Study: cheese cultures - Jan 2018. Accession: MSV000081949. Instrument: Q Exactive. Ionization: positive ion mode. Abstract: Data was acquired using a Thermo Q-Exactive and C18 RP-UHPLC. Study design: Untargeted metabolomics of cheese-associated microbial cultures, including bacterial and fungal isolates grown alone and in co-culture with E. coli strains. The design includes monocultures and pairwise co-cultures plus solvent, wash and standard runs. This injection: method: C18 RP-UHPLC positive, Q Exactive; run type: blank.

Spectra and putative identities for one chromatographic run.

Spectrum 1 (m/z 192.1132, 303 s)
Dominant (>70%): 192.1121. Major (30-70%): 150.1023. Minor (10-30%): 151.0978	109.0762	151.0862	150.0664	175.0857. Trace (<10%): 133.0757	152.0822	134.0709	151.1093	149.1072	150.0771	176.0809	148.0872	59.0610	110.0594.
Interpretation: Ion formula C10H14N3O+; adduct and structure open. Estimated probability 0.98.
Peaks:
m/z 59.0610 C2H7N2+
m/z 109.0762 C6H9N2+ loss of C4H5NO
m/z 110.0594 C6H8NO+ loss of C4H6N2
m/z 133.0757 C8H9N2+ loss of C2H5NO
m/z 134.0709 C7H8N3+ loss of C3H6O
m/z 148.0872 C8H10N3+ loss of C2H4O
m/z 149.1072 C9H13N2+ loss of HNCO
m/z 150.0664 C7H8N3O+ loss of C3H6
m/z 150.1023 C8H12N3+ loss of C2H2O
m/z 151.0862 C8H11N2O+ loss of C2H3N
m/z 152.0822 C7H10N3O+ loss of C3H4
m/z 175.0857 C10H11N2O+ loss of NH3
m/z 176.0809 C9H10N3O+ loss of CH4
m/z 192.1121 precursor

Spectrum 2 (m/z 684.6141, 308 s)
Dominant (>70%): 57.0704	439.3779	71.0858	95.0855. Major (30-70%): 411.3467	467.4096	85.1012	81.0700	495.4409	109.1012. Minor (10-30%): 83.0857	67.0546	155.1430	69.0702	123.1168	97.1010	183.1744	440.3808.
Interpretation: [M+NH4]+ of TG 38:0, C41H78O6 (rule-based lipid annotation). Only the total of carbons and double bonds is known.
Peaks:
m/z 57.0704 C4H9+
m/z 67.0546 C5H7+
m/z 69.0702 C5H9+
m/z 71.0858 C5H11+
m/z 81.0700 C6H9+
m/z 83.0857 C6H11+
m/z 85.1012 C6H13+
m/z 95.0855 C7H11+
m/z 97.1010 C7H13+
m/z 109.1012 C8H13+
m/z 123.1168 C9H15+
m/z 155.1430 C10H19O+
m/z 183.1744 C12H23O+
m/z 411.3467 C25H47O4+
m/z 439.3779 C27H51O4+
m/z 467.4096 C29H55O4+
m/z 495.4409 C31H59O4+

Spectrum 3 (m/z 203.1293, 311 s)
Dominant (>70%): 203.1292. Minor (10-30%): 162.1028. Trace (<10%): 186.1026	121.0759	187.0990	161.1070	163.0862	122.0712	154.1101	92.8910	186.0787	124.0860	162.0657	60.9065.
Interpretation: Ion formula C11H15N4+; adduct and structure open. Estimated probability 1.00.
Peaks:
m/z 121.0759 C7H9N2+ loss of C4H6N2
m/z 122.0712 C6H8N3+ loss of C5H7N
m/z 161.1070 C10H13N2+ loss of CH2N2
m/z 162.1028 C9H12N3+ loss of C2H3N
m/z 186.1026 C11H12N3+ loss of NH3
m/z 187.0990 C10H11N4+ loss of CH4
m/z 203.1292 precursor

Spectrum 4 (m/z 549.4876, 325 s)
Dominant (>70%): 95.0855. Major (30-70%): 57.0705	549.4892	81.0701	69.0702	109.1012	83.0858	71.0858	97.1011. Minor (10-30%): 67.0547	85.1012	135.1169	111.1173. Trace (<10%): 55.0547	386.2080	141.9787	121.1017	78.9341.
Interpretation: Ion C35H65O4+, likely [M+H-H2O]+ of C35H66O5; structure open. Estimated probability 0.95.
Peaks:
m/z 55.0547 C4H7+
m/z 57.0705 C4H9+
m/z 67.0547 C5H7+
m/z 69.0702 C5H9+
m/z 71.0858 C5H11+
m/z 81.0701 C6H9+
m/z 83.0858 C6H11+
m/z 85.1012 C6H13+
m/z 95.0855 C7H11+
m/z 97.1011 C7H13+
m/z 109.1012 C8H13+
m/z 111.1173 C8H15+
m/z 121.1017 C9H13+
m/z 135.1169 C10H15+
m/z 549.4892 precursor

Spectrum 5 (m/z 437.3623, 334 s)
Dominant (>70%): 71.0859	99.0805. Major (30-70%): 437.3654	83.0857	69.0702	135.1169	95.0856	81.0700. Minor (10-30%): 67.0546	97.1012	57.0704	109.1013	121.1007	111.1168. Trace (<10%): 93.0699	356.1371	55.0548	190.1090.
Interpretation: Ion C27H49O4+, likely [M+H-H2O]+ of C27H50O5; structure open. Class: Glycerolipids. Estimated probability 0.95.
Peaks:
m/z 55.0548 C4H7+
m/z 57.0704 C4H9+
m/z 67.0546 C5H7+
m/z 69.0702 C5H9+
m/z 71.0859 C5H11+
m/z 81.0700 C6H9+
m/z 83.0857 C6H11+
m/z 93.0699 C7H9+
m/z 95.0856 C7H11+
m/z 97.1012 C7H13+
m/z 99.0805 C6H11O+
m/z 109.1013 C8H13+
m/z 111.1168 C8H15+
m/z 121.1007 C9H13+
m/z 135.1169 C10H15+
m/z 437.3654 precursor

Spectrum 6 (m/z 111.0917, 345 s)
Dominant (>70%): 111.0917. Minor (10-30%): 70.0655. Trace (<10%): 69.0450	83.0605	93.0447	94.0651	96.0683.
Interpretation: Ion formula C6H11N2+; adduct and structure open. Estimated probability 1.00.
Peaks:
m/z 69.0450 C3H5N2+ loss of C3H6
m/z 70.0655 C4H8N+ loss of C2H3N
m/z 83.0605 C4H7N2+ loss of C2H4
m/z 94.0651 C6H8N+ loss of NH3
m/z 111.0917 precursor

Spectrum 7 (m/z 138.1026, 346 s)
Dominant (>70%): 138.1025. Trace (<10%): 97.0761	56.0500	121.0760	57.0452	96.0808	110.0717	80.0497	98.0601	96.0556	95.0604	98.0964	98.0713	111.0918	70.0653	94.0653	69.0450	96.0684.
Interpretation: Ion formula C7H12N3+; adduct and structure open. Estimated probability 1.00.
Peaks:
m/z 56.0500 C3H6N+ loss of C4H6N2
m/z 57.0452 C2H5N2+ loss of C5H7N
m/z 69.0450 C3H5N2+ loss of C4H7N
m/z 70.0653 C4H8N+ loss of C3H4N2
m/z 80.0497 C5H6N+ loss of C2H6N2
m/z 94.0653 C6H8N+ loss of CH4N2
m/z 95.0604 C5H7N2+ loss of C2H5N
m/z 96.0556 C4H6N3+ loss of C3H6
m/z 96.0808 C6H10N+ loss of CH2N2
m/z 97.0761 C5H9N2+ loss of C2H3N
m/z 98.0713 C4H8N3+ loss of C3H4
m/z 98.0964 C6H12N+ loss of CN2
m/z 110.0717 C5H8N3+ loss of C2H4
m/z 111.0918 C6H11N2+ loss of HCN
m/z 121.0760 C7H9N2+ loss of NH3
m/z 138.1025 precursor

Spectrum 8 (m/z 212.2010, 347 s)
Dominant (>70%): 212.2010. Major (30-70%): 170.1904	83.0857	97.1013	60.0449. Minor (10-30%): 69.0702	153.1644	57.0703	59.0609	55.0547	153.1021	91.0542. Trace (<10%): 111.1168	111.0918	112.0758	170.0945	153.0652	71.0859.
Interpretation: Ion formula C13H26NO+; adduct and structure open. Estimated probability 1.00.
Peaks:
m/z 55.0547 C4H7+
m/z 57.0703 C4H9+
m/z 60.0449 C2H6NO+
m/z 69.0702 C5H9+
m/z 71.0859 C5H11+
m/z 83.0857 C6H11+
m/z 91.0542 C7H7+
m/z 97.1013 C7H13+
m/z 111.1168 C8H15+
m/z 112.0758 C6H10NO+
m/z 153.1644 C11H21+ loss of C2H5NO
m/z 170.1904 C11H24N+ loss of C2H2O
m/z 212.2010 precursor

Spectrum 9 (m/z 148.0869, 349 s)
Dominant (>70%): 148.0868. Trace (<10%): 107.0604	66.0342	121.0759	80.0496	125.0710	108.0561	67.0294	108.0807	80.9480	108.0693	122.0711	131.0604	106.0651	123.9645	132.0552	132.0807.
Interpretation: Ion formula C8H10N3+; adduct and structure open. Estimated probability 1.00.
Peaks:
m/z 66.0342 C4H4N+ loss of C4H6N2
m/z 67.0294 C3H3N2+ loss of C5H7N
m/z 80.0496 C5H6N+ loss of C3H4N2
m/z 106.0651 C7H8N+ loss of CH2N2
m/z 107.0604 C6H7N2+ loss of C2H3N
m/z 108.0561 C5H6N3+ loss of C3H4
m/z 108.0807 C7H10N+ loss of CN2
m/z 121.0759 C7H9N2+ loss of HCN
m/z 122.0711 C6H8N3+ loss of C2H2
m/z 131.0604 C8H7N2+ loss of NH3
m/z 132.0552 C7H6N3+ loss of CH4
m/z 148.0868 precursor

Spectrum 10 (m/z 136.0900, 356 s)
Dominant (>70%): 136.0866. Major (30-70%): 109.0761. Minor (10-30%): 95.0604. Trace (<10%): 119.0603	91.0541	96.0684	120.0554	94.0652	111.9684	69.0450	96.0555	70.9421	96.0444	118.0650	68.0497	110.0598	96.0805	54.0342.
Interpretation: Ion formula C7H10N3+; adduct and structure open. Estimated probability 0.92.
Peaks:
m/z 54.0342 C3H4N+ loss of C4H6N2
m/z 68.0497 C4H6N+ loss of C3H4N2
m/z 69.0450 C3H5N2+ loss of C4H5N
m/z 94.0652 C6H8N+ loss of CH2N2
m/z 95.0604 C5H7N2+ loss of C2H3N
m/z 96.0555 C4H6N3+ loss of C3H4
m/z 96.0805 C6H10N+ loss of CN2
m/z 109.0761 C6H9N2+ loss of HCN
m/z 119.0603 C7H7N2+ loss of NH3
m/z 120.0554 C6H6N3+ loss of CH4
m/z 136.0866 precursor

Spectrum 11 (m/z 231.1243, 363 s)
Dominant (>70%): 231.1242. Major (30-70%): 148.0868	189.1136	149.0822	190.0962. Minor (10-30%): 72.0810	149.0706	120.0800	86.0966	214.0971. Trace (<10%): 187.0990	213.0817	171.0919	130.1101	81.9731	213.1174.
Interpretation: Ion formula C12H15N4O+; adduct and structure open. Estimated probability 0.99.
Peaks:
m/z 72.0810 C4H10N+
m/z 120.0800 C8H10N+
m/z 148.0868 C8H10N3+ loss of C4H5NO
m/z 149.0706 C8H9N2O+ loss of C4H6N2
m/z 149.0822 C7H9N4+ loss of C5H6O
m/z 171.0919 C11H11N2+ loss of CH4N2O
m/z 189.1136 C10H13N4+ loss of C2H2O
m/z 214.0971 C12H12N3O+ loss of NH3
m/z 231.1242 precursor

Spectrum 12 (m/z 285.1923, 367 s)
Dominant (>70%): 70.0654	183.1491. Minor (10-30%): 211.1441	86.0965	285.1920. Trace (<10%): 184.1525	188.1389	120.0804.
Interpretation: C13H24N4O3, seen as [M+H]+. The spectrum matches Melanostatin, CC(C)CC(NC(=O)C1CCCN1)C(=O)NCC(N)=O (MSI level 2). Stereochemistry is not determined.
Peaks:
m/z 70.0654 C4H8N+
m/z 86.0965 C5H12N+
m/z 183.1491 C10H19N2O+
m/z 188.1389 C8H18N3O2+ loss of C5H7NO
m/z 211.1441 C11H19N2O2+ loss of C2H6N2O
m/z 285.1920 precursor

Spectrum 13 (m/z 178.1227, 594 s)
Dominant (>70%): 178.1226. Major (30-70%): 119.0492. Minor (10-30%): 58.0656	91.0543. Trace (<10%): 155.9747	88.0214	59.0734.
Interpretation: Ion formula C11H16NO+; adduct and structure open. Estimated probability 1.00.
Chance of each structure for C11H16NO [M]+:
(3-formylphenyl)methyl-trimethylazanium, C[N+](C)(C)Cc1cccc(C=O)c1, p=0.28
(2-formylphenyl)methyl-trimethylazanium, C[N+](C)(C)Cc1ccccc1C=O, p=0.27
trimethyl(phenacyl)azanium, C[N+](C)(C)CC(=O)c1ccccc1, p=0.16
(4-formylphenyl)methyl-trimethylazanium, C[N+](C)(C)Cc1ccc(C=O)cc1, p=0.04
something else, p=0.25
Peaks:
m/z 58.0656 C3H8N+
m/z 91.0543 C7H7+ loss of C4H9NO
m/z 119.0492 C8H7O+ loss of C3H9N
m/z 178.1226 precursor

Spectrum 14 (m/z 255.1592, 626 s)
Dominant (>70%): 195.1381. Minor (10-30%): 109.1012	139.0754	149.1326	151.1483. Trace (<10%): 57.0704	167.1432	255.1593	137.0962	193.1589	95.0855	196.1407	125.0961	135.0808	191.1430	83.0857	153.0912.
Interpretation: Ion C14H23O4+, likely [M+H]+ of C14H22O4; structure open. Estimated probability 0.91.
Peaks:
m/z 57.0704 C4H9+
m/z 95.0855 C7H11+
m/z 109.1012 C8H13+
m/z 125.0961 C8H13O+
m/z 135.0808 C9H11O+
m/z 137.0962 C9H13O+
m/z 139.0754 C8H11O2+
m/z 149.1326 C11H17+
m/z 151.1483 C11H19+
m/z 167.1432 C11H19O+ loss of C3H4O3
m/z 193.1589 C13H21O+ loss of CH2O3
m/z 195.1381 C12H19O2+ loss of C2H4O2
m/z 255.1593 precursor

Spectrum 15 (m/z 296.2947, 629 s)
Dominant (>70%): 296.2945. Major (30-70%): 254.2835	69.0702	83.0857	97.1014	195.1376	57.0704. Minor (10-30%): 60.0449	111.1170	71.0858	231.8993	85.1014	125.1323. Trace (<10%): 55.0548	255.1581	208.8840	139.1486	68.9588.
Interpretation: Ion formula probably C19H38NO+. Estimated probability 0.51.
Peaks:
m/z 55.0548 C4H7+
m/z 57.0704 C4H9+
m/z 60.0449 C2H6NO+
m/z 69.0702 C5H9+
m/z 71.0858 C5H11+
m/z 83.0857 C6H11+
m/z 85.1014 C6H13+
m/z 97.1014 C7H13+
m/z 111.1170 C8H15+
m/z 125.1323 C9H17+
m/z 139.1486 C10H19+
m/z 254.2835 C17H36N+ loss of C2H2O
m/z 296.2945 precursor

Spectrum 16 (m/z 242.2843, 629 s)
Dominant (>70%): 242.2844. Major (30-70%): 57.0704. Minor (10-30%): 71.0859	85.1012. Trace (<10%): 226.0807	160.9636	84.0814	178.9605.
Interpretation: Ion formula C16H36N+; adduct and structure open. Estimated probability 1.00.
Peaks:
m/z 57.0704 C4H9+
m/z 71.0859 C5H11+
m/z 85.1012 C6H13+
m/z 242.2844 precursor

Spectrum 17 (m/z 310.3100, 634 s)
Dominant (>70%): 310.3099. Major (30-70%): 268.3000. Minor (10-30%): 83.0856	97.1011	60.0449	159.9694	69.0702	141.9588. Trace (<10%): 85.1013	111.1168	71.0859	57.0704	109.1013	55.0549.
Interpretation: Ion formula C20H40NO+; adduct and structure open. Estimated probability 1.00.
Chance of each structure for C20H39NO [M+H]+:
N-[(Z)-octadec-9-enyl]acetamide, CCCCCCCCC=CCCCCCCCCNC(C)=O, p=0.30
something else, p=0.70
Peaks:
m/z 55.0549 C4H7+
m/z 57.0704 C4H9+
m/z 60.0449 C2H6NO+
m/z 69.0702 C5H9+
m/z 71.0859 C5H11+
m/z 83.0856 C6H11+
m/z 85.1013 C6H13+
m/z 97.1011 C7H13+
m/z 109.1013 C8H13+
m/z 111.1168 C8H15+
m/z 268.3000 C18H38N+ loss of C2H2O
m/z 310.3099 precursor

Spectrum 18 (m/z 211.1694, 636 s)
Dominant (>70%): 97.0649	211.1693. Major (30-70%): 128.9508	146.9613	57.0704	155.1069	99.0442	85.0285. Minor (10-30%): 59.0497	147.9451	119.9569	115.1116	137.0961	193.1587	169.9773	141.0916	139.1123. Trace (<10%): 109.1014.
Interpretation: Ion C13H23O2+, likely [M+H]+ of C13H22O2; structure open. Estimated probability 0.94.
Peaks:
m/z 57.0704 C4H9+
m/z 59.0497 C3H7O+
m/z 85.0285 C4H5O2+
m/z 97.0649 C6H9O+
m/z 99.0442 C5H7O2+
m/z 109.1014 C8H13+
m/z 115.1116 C7H15O+ loss of C6H8O
m/z 137.0961 C9H13O+ loss of C4H10O
m/z 139.1123 C9H15O+ loss of C4H8O
m/z 141.0916 C8H13O2+ loss of C5H10
m/z 155.1069 C9H15O2+ loss of C4H8
m/z 193.1587 C13H21O+ loss of H2O
m/z 211.1693 precursor

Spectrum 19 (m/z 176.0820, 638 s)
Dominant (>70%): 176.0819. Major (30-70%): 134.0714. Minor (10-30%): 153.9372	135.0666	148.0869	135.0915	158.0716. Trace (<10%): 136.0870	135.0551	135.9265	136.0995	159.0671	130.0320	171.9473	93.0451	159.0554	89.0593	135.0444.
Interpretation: Ion formula C9H10N3O+; adduct and structure open. Estimated probability 0.93.
Peaks:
m/z 93.0451 C5H5N2+ loss of C4H5NO
m/z 134.0714 C7H8N3+ loss of C2H2O
m/z 135.0551 C7H7N2O+ loss of C2H3N
m/z 148.0869 C8H10N3+ loss of CO
m/z 158.0716 C9H8N3+ loss of H2O
m/z 159.0554 C9H7N2O+ loss of NH3
m/z 176.0819 precursor

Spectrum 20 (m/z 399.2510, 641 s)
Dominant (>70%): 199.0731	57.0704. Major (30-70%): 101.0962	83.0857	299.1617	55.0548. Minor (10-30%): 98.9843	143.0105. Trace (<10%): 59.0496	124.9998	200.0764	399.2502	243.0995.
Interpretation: Tri(butoxyethyl)phosphate, CCCCOCCOP(=O)(OCCOCCCC)OCCOCCCC or a close isomer (C18H39O7P, [M+H]+). Estimated probability 0.96.
Chance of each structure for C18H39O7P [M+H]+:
Tri(butoxyethyl)phosphate, CCCCOCCOP(=O)(OCCOCCCC)OCCOCCCC, p=0.48
something else, p=0.52
Peaks:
m/z 55.0548 C4H7+
m/z 57.0704 C4H9+
m/z 59.0496 C3H7O+
m/z 83.0857 C6H11+
m/z 98.9843 H4O4P+
m/z 101.0962 C6H13O+
m/z 124.9998 C2H6O4P+
m/z 143.0105 C2H8O5P+
m/z 199.0731 C6H16O5P+
m/z 299.1617 C12H28O6P+
m/z 399.2502 precursor

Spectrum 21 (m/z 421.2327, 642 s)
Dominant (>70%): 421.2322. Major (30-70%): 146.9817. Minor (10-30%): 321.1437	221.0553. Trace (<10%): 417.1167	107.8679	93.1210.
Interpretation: Ion C18H39NaO7P+, likely [M+Na]+ of C18H39O7P; structure open. Class: Organic phosphoric acids and derivatives. Estimated probability 0.96.
Peaks:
m/z 146.9817 C2H5NaO4P+
m/z 221.0553 C6H15NaO5P+
m/z 321.1437 C12H27NaO6P+
m/z 421.2322 precursor

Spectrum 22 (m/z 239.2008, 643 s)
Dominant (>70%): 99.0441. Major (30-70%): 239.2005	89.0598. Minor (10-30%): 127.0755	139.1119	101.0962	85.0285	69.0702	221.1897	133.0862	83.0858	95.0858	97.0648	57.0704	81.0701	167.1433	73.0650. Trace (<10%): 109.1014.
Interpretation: Ion formula C15H27O2+; adduct and structure open. Estimated probability 1.00.
Peaks:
m/z 57.0704 C4H9+
m/z 69.0702 C5H9+
m/z 73.0650 C4H9O+
m/z 81.0701 C6H9+
m/z 83.0858 C6H11+
m/z 85.0285 C4H5O2+
m/z 95.0858 C7H11+
m/z 97.0648 C6H9O+
m/z 99.0441 C5H7O2+
m/z 101.0962 C6H13O+
m/z 109.1014 C8H13+
m/z 127.0755 C7H11O2+
m/z 139.1119 C9H15O+
m/z 167.1433 C11H19O+ loss of C4H8O
m/z 221.1897 C15H25O+ loss of H2O
m/z 239.2005 precursor

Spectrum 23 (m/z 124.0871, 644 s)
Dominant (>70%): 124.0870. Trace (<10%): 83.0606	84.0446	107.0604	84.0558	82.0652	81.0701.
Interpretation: Ion formula C6H10N3+; adduct and structure open. Class: Diazines. Estimated probability 1.00.
Peaks:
m/z 82.0652 C5H8N+ loss of CH2N2
m/z 83.0606 C4H7N2+ loss of C2H3N
m/z 84.0558 C3H6N3+ loss of C3H4
m/z 107.0604 C6H7N2+ loss of NH3
m/z 124.0870 precursor

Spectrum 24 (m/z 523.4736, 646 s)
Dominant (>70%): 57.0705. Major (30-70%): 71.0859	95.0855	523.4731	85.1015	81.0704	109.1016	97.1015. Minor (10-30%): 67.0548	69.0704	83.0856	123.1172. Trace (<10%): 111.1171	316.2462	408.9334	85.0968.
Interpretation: Ion C33H63O4+, likely [M+H-H2O]+ of C33H64O5; structure open. Estimated probability 0.93.
Peaks:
m/z 57.0705 C4H9+
m/z 67.0548 C5H7+
m/z 69.0704 C5H9+
m/z 71.0859 C5H11+
m/z 81.0704 C6H9+
m/z 83.0856 C6H11+
m/z 85.1015 C6H13+
m/z 95.0855 C7H11+
m/z 97.1015 C7H13+
m/z 109.1016 C8H13+
m/z 111.1171 C8H15+
m/z 123.1172 C9H15+
m/z 523.4731 precursor

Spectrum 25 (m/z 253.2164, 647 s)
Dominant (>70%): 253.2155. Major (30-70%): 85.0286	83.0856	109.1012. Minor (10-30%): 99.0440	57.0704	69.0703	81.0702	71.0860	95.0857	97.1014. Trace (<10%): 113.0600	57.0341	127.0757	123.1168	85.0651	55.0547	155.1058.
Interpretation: Ion formula C16H29O2+; adduct and structure open. Estimated probability 1.00.
Peaks:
m/z 55.0547 C4H7+
m/z 57.0341 C3H5O+
m/z 57.0704 C4H9+
m/z 69.0703 C5H9+
m/z 71.0860 C5H11+
m/z 81.0702 C6H9+
m/z 83.0856 C6H11+
m/z 85.0286 C4H5O2+
m/z 85.0651 C5H9O+
m/z 95.0857 C7H11+
m/z 97.1014 C7H13+
m/z 99.0440 C5H7O2+
m/z 109.1012 C8H13+
m/z 113.0600 C6H9O2+
m/z 123.1168 C9H15+
m/z 127.0757 C7H11O2+
m/z 155.1058 C9H15O2+ loss of C7H14
m/z 253.2155 precursor

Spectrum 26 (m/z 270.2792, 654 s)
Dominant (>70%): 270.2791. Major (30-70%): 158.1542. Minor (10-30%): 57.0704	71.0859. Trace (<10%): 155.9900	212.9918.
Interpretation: Ion C17H36NO+, likely [M+H]+ of C17H35NO; structure open. Estimated probability 0.97.
Chance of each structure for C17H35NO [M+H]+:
N,N-bis(2-ethylhexyl)formamide, CCCCC(CC)CN(C=O)CC(CC)CCCC, p=0.16
N,N-dioctylformamide, CCCCCCCCN(C=O)CCCCCCCC, p=0.06
N-octylnonanamide, CCCCCCCCNC(=O)CCCCCCCC, p=0.04
something else, p=0.74
Peaks:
m/z 57.0704 C4H9+
m/z 71.0859 C5H11+
m/z 158.1542 C9H20NO+
m/z 270.2791 precursor

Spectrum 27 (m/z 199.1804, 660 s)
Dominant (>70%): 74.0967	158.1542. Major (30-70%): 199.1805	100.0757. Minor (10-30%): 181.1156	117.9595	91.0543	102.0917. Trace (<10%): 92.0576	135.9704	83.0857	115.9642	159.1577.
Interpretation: Ion formula C11H23N2O+; adduct and structure open. Class: Organic carbonic acids and derivatives. Estimated probability 0.99.
Peaks:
m/z 74.0967 C4H12N+
m/z 83.0857 C6H11+
m/z 91.0543 C7H7+
m/z 100.0757 C5H10NO+ loss of C6H13N
m/z 102.0917 C5H12NO+ loss of C6H11N
m/z 158.1542 C9H20NO+ loss of C2H3N
m/z 199.1805 precursor

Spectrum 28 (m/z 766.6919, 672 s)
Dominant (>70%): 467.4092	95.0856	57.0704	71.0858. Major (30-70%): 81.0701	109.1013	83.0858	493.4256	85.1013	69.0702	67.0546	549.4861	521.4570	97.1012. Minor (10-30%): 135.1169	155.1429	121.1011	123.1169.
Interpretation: [M+NH4]+ of TG 44:1, C47H88O6 (rule-based lipid annotation).
Peaks:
m/z 57.0704 C4H9+
m/z 67.0546 C5H7+
m/z 69.0702 C5H9+
m/z 71.0858 C5H11+
m/z 81.0701 C6H9+
m/z 83.0858 C6H11+
m/z 85.1013 C6H13+
m/z 95.0856 C7H11+
m/z 97.1012 C7H13+
m/z 109.1013 C8H13+
m/z 121.1011 C9H13+
m/z 123.1169 C9H15+
m/z 135.1169 C10H15+
m/z 155.1429 C10H19O+
m/z 467.4092 C29H55O4+
m/z 493.4256 C31H57O4+
m/z 521.4570 C33H61O4+
m/z 549.4861 C35H65O4+

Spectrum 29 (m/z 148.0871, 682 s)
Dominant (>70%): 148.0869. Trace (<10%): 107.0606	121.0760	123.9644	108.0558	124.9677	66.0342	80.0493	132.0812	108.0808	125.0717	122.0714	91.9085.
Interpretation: Ion formula C8H10N3+; adduct and structure open. Estimated probability 1.00.
Peaks:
m/z 66.0342 C4H4N+ loss of C4H6N2
m/z 80.0493 C5H6N+ loss of C3H4N2
m/z 107.0606 C6H7N2+ loss of C2H3N
m/z 108.0558 C5H6N3+ loss of C3H4
m/z 108.0808 C7H10N+ loss of CN2
m/z 121.0760 C7H9N2+ loss of HCN
m/z 122.0714 C6H8N3+ loss of C2H2
m/z 148.0869 precursor
